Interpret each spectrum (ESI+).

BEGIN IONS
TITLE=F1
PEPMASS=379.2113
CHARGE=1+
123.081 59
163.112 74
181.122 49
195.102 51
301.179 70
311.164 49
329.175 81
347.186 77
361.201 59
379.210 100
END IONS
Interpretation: Formula only (level 4): ion C21H31O6+; adduct uncertain. It comes off at 494 s.
Peaks:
163.112 = C11H15O+
181.122 = C11H17O2+
195.102 = C11H15O3+
311.164 = C20H23O3+ (CH8O3 lost)
329.175 = C20H25O4+ (CH6O2 lost)
347.186 = C20H27O5+ (CH4O lost)
361.201 = C21H29O5+ (H2O lost)
379.210 = precursor

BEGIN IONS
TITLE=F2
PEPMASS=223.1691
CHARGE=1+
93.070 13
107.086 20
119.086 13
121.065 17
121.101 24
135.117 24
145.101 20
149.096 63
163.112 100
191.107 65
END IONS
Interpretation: The ion is C14H23O2+. It comes off at 505 s.
Peaks:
93.070 = C7H9+
107.086 = C8H11+
119.086 = C9H11+
121.065 = C8H9O+
135.117 = C10H15+ (C4H8O2 lost)
149.096 = C10H13O+ (C4H10O lost)
163.112 = C11H15O+ (C3H8O lost)

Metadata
Source given for the study: environmental samples
Acquired on: Q Exactive
Sample metadata: extract: PPL solid-phase extraction; material: seawater dissolved organic matter; method: positive mode
Data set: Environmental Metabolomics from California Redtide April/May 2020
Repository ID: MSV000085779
